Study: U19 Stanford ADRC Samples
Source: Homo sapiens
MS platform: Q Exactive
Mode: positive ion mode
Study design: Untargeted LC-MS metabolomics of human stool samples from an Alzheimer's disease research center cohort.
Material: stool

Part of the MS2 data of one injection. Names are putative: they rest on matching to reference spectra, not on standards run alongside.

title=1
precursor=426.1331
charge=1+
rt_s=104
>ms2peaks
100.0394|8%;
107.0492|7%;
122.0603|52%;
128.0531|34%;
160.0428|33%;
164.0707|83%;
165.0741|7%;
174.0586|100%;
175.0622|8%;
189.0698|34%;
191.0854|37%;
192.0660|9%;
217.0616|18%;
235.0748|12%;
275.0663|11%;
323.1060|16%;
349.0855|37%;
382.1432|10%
C18H24N3O7S+; most likely C18H23N3O7S as [M+H]+. No structure assigned. Class: Carboxylic acids and derivatives. (p = 0.99).
Structure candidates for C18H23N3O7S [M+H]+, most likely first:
  CC(=O)NC(C(=O)NC(C(=O)O)C1NC(C(=O)O)C(C)(C)S1)c1ccc(O)cc1 (in silico), p=9%
  CC(=O)NC(C(=O)NC(C=NC(C(=O)O)C(C)(C)S)C(=O)O)c1ccc(O)cc1 (in silico), p=4%
  none of these, p=87%
Peak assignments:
  100.0394 = C4H6NO2+
  107.0492 = C7H7O+
  122.0603 = C7H8NO+
  128.0531 = C6H10NS+
  160.0428 = C6H10NO2S+
  164.0707 = C9H10NO2+
  174.0586 = C7H12NO2S+
  192.0660 = C10H10NO3+
  217.0616 = C11H9N2O3+
  275.0663 = C13H11N2O5+
  323.1060 = C15H19N2O4S+
  349.0855 = C16H17N2O5S+ (loss of C2H7NO2)
  382.1432 = C17H24N3O5S+ (loss of CO2)

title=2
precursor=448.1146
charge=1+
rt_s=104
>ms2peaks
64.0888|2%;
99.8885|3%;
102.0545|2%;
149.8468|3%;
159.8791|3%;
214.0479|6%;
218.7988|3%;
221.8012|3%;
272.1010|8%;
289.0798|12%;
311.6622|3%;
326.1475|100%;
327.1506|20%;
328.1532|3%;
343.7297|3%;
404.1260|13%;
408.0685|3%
C18H23N3NaO7S+; most likely C18H23N3O7S as [M+Na]+. No structure assigned. Class: Carboxylic acids and derivatives. Another ion of the same compound would help confirm this. (p = 0.92).
Peak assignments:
  214.0479 = C10H9NNaO3+
  272.1010 = C12H15N3NaO3+
  289.0798 = C12H14N2NaO5+
  326.1475 = C16H21N3NaO3+
  404.1260 = C17H23N3NaO5S+ (loss of CO2)

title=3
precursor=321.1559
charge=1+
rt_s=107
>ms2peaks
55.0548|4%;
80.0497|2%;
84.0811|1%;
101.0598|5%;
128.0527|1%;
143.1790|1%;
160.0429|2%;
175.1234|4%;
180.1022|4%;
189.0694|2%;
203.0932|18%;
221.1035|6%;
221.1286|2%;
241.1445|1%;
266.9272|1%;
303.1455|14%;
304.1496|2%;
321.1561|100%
C15H21N4O4+; most likely C15H20N4O4 as [M+H]+. No structure assigned. (p = 0.70).
Peak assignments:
  55.0548 = C4H7+
  80.0497 = C5H6N+
  84.0811 = C5H10N+
  101.0598 = C5H9O2+
  175.1234 = C11H15N2+
  180.1022 = C10H14NO2+
  203.0932 = C10H11N4O+
  221.1035 = C10H13N4O2+
  221.1286 = C12H17N2O2+
  303.1455 = C15H19N4O3+ (loss of H2O)
  321.1561 = C15H21N4O4+ precursor

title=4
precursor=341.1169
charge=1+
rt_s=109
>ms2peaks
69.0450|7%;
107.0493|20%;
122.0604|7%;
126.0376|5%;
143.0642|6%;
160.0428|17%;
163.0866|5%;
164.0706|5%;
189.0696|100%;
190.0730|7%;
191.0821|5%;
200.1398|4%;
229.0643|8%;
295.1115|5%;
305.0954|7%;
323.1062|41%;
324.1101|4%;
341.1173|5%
C15H21N2O5S+; most likely C15H20N2O5S as [M+H]+. No structure assigned. (p = 0.93).
Peak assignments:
  69.0450 = C3H5N2+
  107.0493 = C7H7O+
  122.0604 = C7H8NO+
  126.0376 = C6H8NS+
  143.0642 = C6H11N2S+
  160.0428 = C6H10NO2S+
  163.0866 = C9H11N2O+
  164.0706 = C9H10NO2+
  189.0696 = C7H13N2O2S+
  191.0821 = C10H11N2O2+
  229.0643 = C9H13N2O3S+
  295.1115 = C14H19N2O3S+ (loss of CH2O2)
  305.0954 = C15H17N2O3S+ (loss of 2 H2O)
  323.1062 = C15H19N2O4S+ (loss of H2O)
  341.1173 = C15H21N2O5S+ precursor

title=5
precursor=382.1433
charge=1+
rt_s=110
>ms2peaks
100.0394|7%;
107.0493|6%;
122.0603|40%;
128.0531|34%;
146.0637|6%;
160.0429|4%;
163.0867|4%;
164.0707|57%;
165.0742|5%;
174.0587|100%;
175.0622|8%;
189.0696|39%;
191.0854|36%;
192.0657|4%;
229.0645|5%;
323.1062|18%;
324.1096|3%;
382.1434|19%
C17H24N3O5S+; most likely C17H23N3O5S as [M+H]+. No structure assigned. Class: Carboxylic acids and derivatives. (p = 0.99).
Structure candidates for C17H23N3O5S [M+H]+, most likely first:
  CC(=O)NC(C(=O)NCC1NC(C(=O)O)C(C)(C)S1)c1ccc(O)cc1 (in silico), p=16%
  none of these, p=84%
Peak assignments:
  100.0394 = C4H6NO2+
  107.0493 = C7H7O+
  122.0603 = C7H8NO+
  128.0531 = C6H10NS+
  146.0637 = C6H12NOS+
  160.0429 = C6H10NO2S+
  163.0867 = C9H11N2O+
  164.0707 = C9H10NO2+
  174.0587 = C7H12NO2S+
  229.0645 = C9H13N2O3S+
  323.1062 = C15H19N2O4S+ (loss of C2H5NO)
  382.1434 = C17H24N3O5S+ precursor

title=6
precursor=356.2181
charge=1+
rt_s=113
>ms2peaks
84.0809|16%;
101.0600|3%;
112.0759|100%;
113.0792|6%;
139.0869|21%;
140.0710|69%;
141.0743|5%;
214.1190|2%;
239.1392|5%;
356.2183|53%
C17H30N3O5+; most likely C17H29N3O5 as [M+H]+. No structure assigned. (p = 0.98).
Peak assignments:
  84.0809 = C5H10N+
  112.0759 = C6H10NO+
  139.0869 = C7H11N2O+
  140.0710 = C7H10NO2+
  239.1392 = C12H19N2O3+
  356.2183 = C17H30N3O5+ precursor

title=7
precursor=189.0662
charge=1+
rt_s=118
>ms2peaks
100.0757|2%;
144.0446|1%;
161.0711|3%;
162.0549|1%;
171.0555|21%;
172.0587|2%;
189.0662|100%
Ion formula C10H9N2O2+; adduct and structure open. (p = 0.99).
Peak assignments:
  161.0711 = C9H9N2O+ (loss of CO)
  171.0555 = C10H7N2O+ (loss of H2O)
  189.0662 = C10H9N2O2+ precursor

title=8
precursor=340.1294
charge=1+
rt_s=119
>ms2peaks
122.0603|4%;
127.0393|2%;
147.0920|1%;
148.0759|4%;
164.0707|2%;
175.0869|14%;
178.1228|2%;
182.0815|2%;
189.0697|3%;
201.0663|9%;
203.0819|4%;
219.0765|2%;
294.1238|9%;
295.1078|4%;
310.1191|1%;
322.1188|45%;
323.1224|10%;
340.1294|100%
C18H18N3O4+; most likely C18H17N3O4 as [M+H]+. No structure assigned. (p = 0.87).
Peak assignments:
  122.0603 = C7H8NO+
  148.0759 = C9H10NO+
  164.0707 = C9H10NO2+
  175.0869 = C10H11N2O+
  189.0697 = C15H9+
  201.0663 = C11H9N2O2+
  203.0819 = C11H11N2O2+
  219.0765 = C11H11N2O3+
  294.1238 = C17H16N3O2+ (loss of CH2O2)
  295.1078 = C17H15N2O3+ (loss of CH3NO)
  322.1188 = C18H16N3O3+ (loss of H2O)
  340.1294 = C18H18N3O4+ precursor

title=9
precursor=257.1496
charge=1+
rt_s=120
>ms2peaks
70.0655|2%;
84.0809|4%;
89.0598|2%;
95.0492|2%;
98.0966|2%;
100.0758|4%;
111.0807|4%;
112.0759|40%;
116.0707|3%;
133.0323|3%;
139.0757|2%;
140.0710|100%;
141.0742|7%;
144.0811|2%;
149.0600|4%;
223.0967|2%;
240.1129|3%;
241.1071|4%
Ion formula C12H21N2O4+; adduct and structure open. Class: Carboxylic acids and derivatives. (p = 1.00).
Peak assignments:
  84.0809 = C5H10N+
  112.0759 = C6H10NO+
  140.0710 = C7H10NO2+

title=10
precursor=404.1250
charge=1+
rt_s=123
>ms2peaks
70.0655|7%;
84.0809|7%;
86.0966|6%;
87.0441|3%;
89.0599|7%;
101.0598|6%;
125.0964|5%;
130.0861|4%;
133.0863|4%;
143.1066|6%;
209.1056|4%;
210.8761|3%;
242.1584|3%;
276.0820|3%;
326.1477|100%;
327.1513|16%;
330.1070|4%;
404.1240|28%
C17H23N3NaO5S+; most likely C17H23N3O5S as [M+Na]+. No structure assigned. Class: Carboxylic acids and derivatives. Another ion of the same compound would help confirm this. (p = 0.91).
Peak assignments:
  70.0655 = C4H8N+
  84.0809 = C5H10N+
  86.0966 = C5H12N+
  101.0598 = C5H9O2+
  125.0964 = C8H13O+
  143.1066 = C8H15O2+
  326.1477 = C16H21N3NaO3+ (loss of CH2O2S)
  404.1240 = C17H23N3NaO5S+ precursor

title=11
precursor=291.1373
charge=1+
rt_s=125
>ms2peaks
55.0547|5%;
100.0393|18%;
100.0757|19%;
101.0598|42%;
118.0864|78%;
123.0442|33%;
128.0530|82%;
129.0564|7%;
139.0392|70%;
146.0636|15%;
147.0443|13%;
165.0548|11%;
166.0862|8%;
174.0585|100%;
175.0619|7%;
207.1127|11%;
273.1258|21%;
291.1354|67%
No annotation.

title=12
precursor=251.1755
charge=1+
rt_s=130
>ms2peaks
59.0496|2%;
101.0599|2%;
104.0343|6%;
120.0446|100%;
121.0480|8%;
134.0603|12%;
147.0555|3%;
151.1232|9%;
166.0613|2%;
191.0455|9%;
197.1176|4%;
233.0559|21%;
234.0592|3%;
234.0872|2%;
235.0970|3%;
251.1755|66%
C14H23N2O2+; most likely C14H22N2O2 as [M+H]+. No structure assigned. Class: Benzene and substituted derivatives. (p = 0.91).
Structure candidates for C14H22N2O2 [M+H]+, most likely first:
  naepaine, CCCCCNCCOC(=O)c1ccc(N)cc1, p=7%
  3-[4-(2-methoxyphenyl)piperazin-1-yl]propan-1-ol, COc1ccccc1N1CCN(CCCO)CC1, p=3%
  none of these, p=90%
Peak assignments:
  120.0446 = C7H6NO+
  134.0603 = C8H8NO+
  151.1232 = C9H15N2+
  251.1755 = C14H23N2O2+ precursor

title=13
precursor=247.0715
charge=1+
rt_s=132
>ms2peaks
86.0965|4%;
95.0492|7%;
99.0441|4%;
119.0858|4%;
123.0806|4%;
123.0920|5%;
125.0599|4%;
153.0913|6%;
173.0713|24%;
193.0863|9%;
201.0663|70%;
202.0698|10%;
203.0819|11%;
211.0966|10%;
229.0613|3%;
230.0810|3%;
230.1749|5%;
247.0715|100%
C12H11N2O4+; most likely C12H10N2O4 as [M+H]+. No structure assigned. (p = 0.71).
Peak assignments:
  95.0492 = C6H7O+
  99.0441 = C5H7O2+
  119.0858 = C9H11+
  173.0713 = C10H9N2O+ (loss of C2H2O3)
  201.0663 = C11H9N2O2+ (loss of CH2O2)
  203.0819 = C11H11N2O2+ (loss of CO2)
  229.0613 = C12H9N2O3+ (loss of H2O)
  247.0715 = C12H11N2O4+ precursor

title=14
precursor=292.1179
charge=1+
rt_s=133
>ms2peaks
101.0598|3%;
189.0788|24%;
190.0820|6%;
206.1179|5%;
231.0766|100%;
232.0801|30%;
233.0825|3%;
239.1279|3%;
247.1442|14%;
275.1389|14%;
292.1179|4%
Unknown.

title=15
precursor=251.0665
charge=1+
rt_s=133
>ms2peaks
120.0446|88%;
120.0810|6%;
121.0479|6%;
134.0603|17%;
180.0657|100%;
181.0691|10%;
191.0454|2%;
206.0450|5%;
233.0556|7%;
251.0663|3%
Tentative composition C11H11N2O5+. (p = 0.73).
Peak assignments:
  120.0446 = C7H6NO+
  120.0810 = C8H10N+
  134.0603 = C8H8NO+
  180.0657 = C9H10NO3+ (loss of C2HNO2)
  206.0450 = C10H8NO4+ (loss of CH3NO)
  233.0556 = C11H9N2O4+ (loss of H2O)
  251.0663 = C11H11N2O5+ precursor

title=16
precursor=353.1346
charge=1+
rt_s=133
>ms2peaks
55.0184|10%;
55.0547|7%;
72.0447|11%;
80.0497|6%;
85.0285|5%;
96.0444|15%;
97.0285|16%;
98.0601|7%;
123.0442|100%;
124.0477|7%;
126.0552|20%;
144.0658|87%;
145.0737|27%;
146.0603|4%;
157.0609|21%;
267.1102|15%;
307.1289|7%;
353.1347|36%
Ion formula C16H21N2O7+; adduct and structure open. (p = 0.99).
Peak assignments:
  55.0184 = C3H3O+
  55.0547 = C4H7+
  72.0447 = C3H6NO+
  80.0497 = C5H6N+
  85.0285 = C4H5O2+
  96.0444 = C5H6NO+
  97.0285 = C5H5O2+
  98.0601 = C5H8NO+
  123.0442 = C7H7O2+
  126.0552 = C6H8NO2+
  144.0658 = C6H10NO3+
  146.0603 = C9H8NO+
  157.0609 = C6H9N2O3+
  267.1102 = C13H17NO5+•
  307.1289 = C15H19N2O5+ (loss of CH2O2)
  353.1347 = C16H21N2O7+ precursor

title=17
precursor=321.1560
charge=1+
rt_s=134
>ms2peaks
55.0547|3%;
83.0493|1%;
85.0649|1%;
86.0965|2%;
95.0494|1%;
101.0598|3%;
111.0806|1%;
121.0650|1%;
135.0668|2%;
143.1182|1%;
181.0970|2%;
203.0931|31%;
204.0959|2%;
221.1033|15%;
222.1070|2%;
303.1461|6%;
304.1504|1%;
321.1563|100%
Formula C15H20N4O4 ([M+H]+), rings plus double bonds: 8. No structure assigned.
Peak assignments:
  55.0547 = C4H7+
  86.0965 = C5H12N+
  101.0598 = C5H9O2+
  135.0668 = C6H7N4+
  181.0970 = C9H13N2O2+
  203.0931 = C10H11N4O+
  221.1033 = C10H13N4O2+
  303.1461 = C15H19N4O3+ (loss of H2O)
  321.1563 = C15H21N4O4+ precursor

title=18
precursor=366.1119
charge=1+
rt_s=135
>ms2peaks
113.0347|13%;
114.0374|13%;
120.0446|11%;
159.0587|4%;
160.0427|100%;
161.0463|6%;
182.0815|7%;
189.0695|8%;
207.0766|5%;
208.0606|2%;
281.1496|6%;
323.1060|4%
C16H20N3O5S+; most likely C16H19N3O5S as [M+H]+. No structure assigned. Class: Peptidomimetics. (p = 0.95).
Structure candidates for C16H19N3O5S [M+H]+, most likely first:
  amoxicillin diketopiperazine, CC1(C)SC(C2NC(=O)C(c3ccc(O)cc3)NC2=O)NC1C(=O)O, p=18%
  none of these, p=82%
Peak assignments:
  113.0347 = C4H5N2O2+
  114.0374 = C5H8NS+
  120.0446 = C7H6NO+
  159.0587 = C6H11N2OS+
  160.0427 = C6H10NO2S+
  182.0815 = C9H12NO3+
  207.0766 = C10H11N2O3+
  323.1060 = C15H19N2O4S+ (loss of HNCO)

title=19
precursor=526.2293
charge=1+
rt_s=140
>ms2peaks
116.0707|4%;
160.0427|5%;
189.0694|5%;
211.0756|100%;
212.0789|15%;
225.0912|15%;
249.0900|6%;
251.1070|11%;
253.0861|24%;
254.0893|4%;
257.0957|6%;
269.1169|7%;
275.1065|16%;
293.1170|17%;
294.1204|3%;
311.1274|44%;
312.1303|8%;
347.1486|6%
C25H36NO11+; most likely C25H32O11 as [M+NH4]+. No structure assigned. Class: Diarylheptanoids. (p = 0.93).
Peak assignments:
  189.0694 = C15H9+
  211.0756 = C14H11O2+
  225.0912 = C15H13O2+
  251.1070 = C17H15O2+
  253.0861 = C16H13O3+
  257.0957 = C19H13O+
  269.1169 = C17H17O3+
  275.1065 = C19H15O2+
  347.1486 = C19H23O6+

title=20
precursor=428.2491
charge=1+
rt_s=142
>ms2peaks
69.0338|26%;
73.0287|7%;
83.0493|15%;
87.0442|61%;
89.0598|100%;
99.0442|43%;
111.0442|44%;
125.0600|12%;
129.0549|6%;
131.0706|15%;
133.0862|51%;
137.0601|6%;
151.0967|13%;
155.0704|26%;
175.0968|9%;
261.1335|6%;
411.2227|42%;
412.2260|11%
C18H38NO10+; most likely C18H34O10 as [M+NH4]+. No structure assigned. (p = 0.98).
Peak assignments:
  69.0338 = C4H5O+
  73.0287 = C3H5O2+
  83.0493 = C5H7O+
  87.0442 = C4H7O2+
  89.0598 = C4H9O2+
  99.0442 = C5H7O2+
  111.0442 = C6H7O2+
  125.0600 = C7H9O2+
  129.0549 = C6H9O3+
  131.0706 = C6H11O3+
  133.0862 = C6H13O3+
  137.0601 = C8H9O2+
  151.0967 = C6H15O4+
  155.0704 = C8H11O3+
  175.0968 = C8H15O4+
  411.2227 = C18H35O10+ (loss of NH3)

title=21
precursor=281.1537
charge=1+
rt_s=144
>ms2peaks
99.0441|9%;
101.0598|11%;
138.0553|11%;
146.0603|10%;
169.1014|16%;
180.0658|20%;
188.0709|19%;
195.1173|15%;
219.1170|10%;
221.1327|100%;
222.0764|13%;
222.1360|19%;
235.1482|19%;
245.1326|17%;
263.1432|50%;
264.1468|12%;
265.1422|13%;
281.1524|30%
Ion formula C19H21O2+; adduct and structure open. (p = 1.00).
Structure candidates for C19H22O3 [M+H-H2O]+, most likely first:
  Cc1ccc2c(CCC3CC(O)CC(=O)O3)c(C)ccc2c1, p=16%
  none of these, p=84%
Peak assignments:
  99.0441 = C5H7O2+
  101.0598 = C5H9O2+
  169.1014 = C13H13+
  195.1173 = C15H15+ (loss of C4H6O2)
  219.1170 = C17H15+ (loss of C2H6O2)
  221.1327 = C17H17+ (loss of C2H4O2)
  235.1482 = C18H19+ (loss of CH2O2)
  245.1326 = C19H17+ (loss of 2 H2O)
  263.1432 = C19H19O+ (loss of H2O)
  281.1524 = C19H21O2+ precursor

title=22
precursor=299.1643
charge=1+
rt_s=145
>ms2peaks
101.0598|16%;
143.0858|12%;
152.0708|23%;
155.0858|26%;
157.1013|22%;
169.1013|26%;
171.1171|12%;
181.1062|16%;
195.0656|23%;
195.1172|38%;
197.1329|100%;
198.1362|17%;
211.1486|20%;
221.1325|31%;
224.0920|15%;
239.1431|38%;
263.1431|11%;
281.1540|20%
Ion formula C19H23O3+; adduct and structure open. (p = 1.00).
Peak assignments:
  101.0598 = C5H9O2+
  143.0858 = C11H11+
  155.0858 = C12H11+
  157.1013 = C12H13+
  169.1013 = C13H13+
  171.1171 = C13H15+
  195.1172 = C15H15+
  197.1329 = C15H17+
  211.1486 = C16H19+ (loss of C3H4O3)
  221.1325 = C17H17+ (loss of C2H6O3)
  239.1431 = C17H19O+ (loss of C2H4O2)
  263.1431 = C19H19O+ (loss of 2 H2O)
  281.1540 = C19H21O2+ (loss of H2O)

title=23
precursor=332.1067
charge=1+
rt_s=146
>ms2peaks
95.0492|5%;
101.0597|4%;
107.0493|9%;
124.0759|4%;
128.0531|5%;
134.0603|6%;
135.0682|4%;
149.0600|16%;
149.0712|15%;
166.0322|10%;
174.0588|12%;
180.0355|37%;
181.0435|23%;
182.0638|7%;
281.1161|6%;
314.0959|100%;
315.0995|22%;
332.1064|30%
C16H18N3O3S+; most likely C16H17N3O3S as [M+H]+. No structure assigned. Class: Benzimidazoles. (p = 0.95).
Structure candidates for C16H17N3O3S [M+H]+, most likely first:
  COc1ccc2nc(SCc3[nH]cc(C)c(=O)c3CO)[nH]c2c1 (in silico), p=16%
  COc1ccc2nc(S(=O)Cc3[nH]cc(C)c(=O)c3C)[nH]c2c1, p=5%
  none of these, p=79%
Peak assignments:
  95.0492 = C6H7O+
  101.0597 = C5H9O2+
  107.0493 = C7H7O+
  124.0759 = C7H10NO+
  128.0531 = C6H10NS+
  134.0603 = C8H8NO+
  149.0600 = C9H9O2+
  149.0712 = C8H9N2O+
  166.0322 = C8H8NOS+
  174.0588 = C7H12NO2S+
  180.0355 = C8H8N2OS+•
  181.0435 = C8H9N2OS+
  182.0638 = C9H12NOS+
  314.0959 = C16H16N3O2S+ (loss of H2O)
  332.1064 = C16H18N3O3S+ precursor

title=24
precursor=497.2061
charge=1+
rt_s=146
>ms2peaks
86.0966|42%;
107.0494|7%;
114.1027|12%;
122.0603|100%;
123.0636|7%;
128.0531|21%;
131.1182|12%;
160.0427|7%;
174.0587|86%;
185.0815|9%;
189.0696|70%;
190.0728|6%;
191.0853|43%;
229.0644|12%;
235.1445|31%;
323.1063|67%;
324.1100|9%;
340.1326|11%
C22H33N4O7S+; most likely C22H32N4O7S as [M+H]+. No structure assigned. Class: Carboxylic acids and derivatives. (p = 0.97).
Peak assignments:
  86.0966 = C5H12N+
  107.0494 = C7H7O+
  114.1027 = C5H12N3+
  122.0603 = C7H8NO+
  128.0531 = C6H10NS+
  131.1182 = C6H15N2O+
  160.0427 = C6H10NO2S+
  174.0587 = C7H12NO2S+
  235.1445 = C13H19N2O2+
  323.1063 = C15H19N2O4S+
  340.1326 = C15H22N3O4S+

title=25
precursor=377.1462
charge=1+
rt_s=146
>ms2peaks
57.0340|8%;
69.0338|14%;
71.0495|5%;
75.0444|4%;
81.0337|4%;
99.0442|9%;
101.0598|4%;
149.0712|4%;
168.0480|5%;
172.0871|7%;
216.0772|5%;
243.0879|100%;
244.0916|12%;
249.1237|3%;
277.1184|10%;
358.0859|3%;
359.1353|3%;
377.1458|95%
C17H20N4O6, [M+H]+: Riboflavin or an isomer (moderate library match). Cc1cc2nc3c(=O)[nH]c(=O)nc-3n(CC(O)C(O)C(O)CO)c2cc1C. Compound class: Organoheterocyclic compounds > Pteridines and derivatives.
Peak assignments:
  57.0340 = C3H5O+
  69.0338 = C4H5O+
  71.0495 = C4H7O+
  75.0444 = C3H7O2+
  81.0337 = C5H5O+
  99.0442 = C5H7O2+
  172.0871 = C10H10N3+
  216.0772 = C11H10N3O2+
  243.0879 = C12H11N4O2+
  359.1353 = C17H19N4O5+ (loss of H2O)
  377.1458 = C17H21N4O6+ precursor

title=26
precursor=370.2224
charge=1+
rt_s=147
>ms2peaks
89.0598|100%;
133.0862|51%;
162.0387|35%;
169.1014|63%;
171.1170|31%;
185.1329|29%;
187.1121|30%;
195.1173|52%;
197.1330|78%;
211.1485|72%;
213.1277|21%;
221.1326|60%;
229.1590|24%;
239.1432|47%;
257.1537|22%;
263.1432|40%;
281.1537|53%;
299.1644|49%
C19H32NO6+; most likely C19H28O6 as [M+NH4]+. No structure assigned. (p = 0.91).
Peak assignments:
  89.0598 = C4H9O2+
  133.0862 = C6H13O3+
  169.1014 = C13H13+
  171.1170 = C13H15+
  185.1329 = C14H17+
  187.1121 = C13H15O+
  195.1173 = C15H15+
  197.1330 = C15H17+
  211.1485 = C16H19+
  221.1326 = C17H17+
  229.1590 = C16H21O+
  239.1432 = C17H19O+
  257.1537 = C17H21O2+
  281.1537 = C19H21O2+ (loss of H11NO4)
  299.1644 = C19H23O3+ (loss of H9NO3)

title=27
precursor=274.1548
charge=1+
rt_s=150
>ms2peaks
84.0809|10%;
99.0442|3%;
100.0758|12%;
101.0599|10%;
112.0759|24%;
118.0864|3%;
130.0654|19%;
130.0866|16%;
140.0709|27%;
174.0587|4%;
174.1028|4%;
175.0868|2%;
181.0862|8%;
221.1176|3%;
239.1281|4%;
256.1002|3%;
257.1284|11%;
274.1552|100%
Ion formula C15H20N3O2+; adduct and structure open. (p = 0.98).
Peak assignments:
  84.0809 = C5H10N+
  99.0442 = C5H7O2+
  100.0758 = C5H10NO+
  101.0599 = C5H9O2+
  112.0759 = C6H10NO+
  118.0864 = C5H12NO2+
  130.0654 = C9H8N+
  130.0866 = C6H12NO2+
  140.0709 = C7H10NO2+
  174.1028 = C10H12N3+
  175.0868 = C10H11N2O+ (loss of C5H9NO)
  257.1284 = C15H17N2O2+ (loss of NH3)
  274.1552 = C15H20N3O2+ precursor

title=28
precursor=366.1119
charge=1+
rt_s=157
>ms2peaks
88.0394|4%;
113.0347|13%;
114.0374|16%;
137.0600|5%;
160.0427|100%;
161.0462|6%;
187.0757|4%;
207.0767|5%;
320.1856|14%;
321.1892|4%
C16H20N3O5S+; most likely C16H19N3O5S as [M+H]+. No structure assigned. Class: Peptidomimetics. (p = 0.96).
Structure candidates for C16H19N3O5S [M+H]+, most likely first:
  amoxicillin diketopiperazine, CC1(C)SC(C2NC(=O)C(c3ccc(O)cc3)NC2=O)NC1C(=O)O, p=18%
  none of these, p=82%
Peak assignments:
  113.0347 = C4H5N2O2+
  114.0374 = C5H8NS+
  137.0600 = C8H9O2+
  160.0427 = C6H10NO2S+
  207.0767 = C10H11N2O3+

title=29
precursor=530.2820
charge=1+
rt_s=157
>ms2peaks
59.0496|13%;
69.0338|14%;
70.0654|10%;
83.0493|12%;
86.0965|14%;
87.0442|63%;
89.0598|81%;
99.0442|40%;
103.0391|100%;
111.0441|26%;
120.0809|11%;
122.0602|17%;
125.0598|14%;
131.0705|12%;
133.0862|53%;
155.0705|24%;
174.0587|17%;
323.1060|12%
C22H44NO13+; most likely C22H40O13 as [M+NH4]+. No structure assigned. (p = 0.96).
Peak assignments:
  59.0496 = C3H7O+
  69.0338 = C4H5O+
  83.0493 = C5H7O+
  87.0442 = C4H7O2+
  89.0598 = C4H9O2+
  99.0442 = C5H7O2+
  103.0391 = C4H7O3+
  111.0441 = C6H7O2+
  125.0598 = C7H9O2+
  131.0705 = C6H11O3+
  133.0862 = C6H13O3+
  155.0705 = C8H11O3+
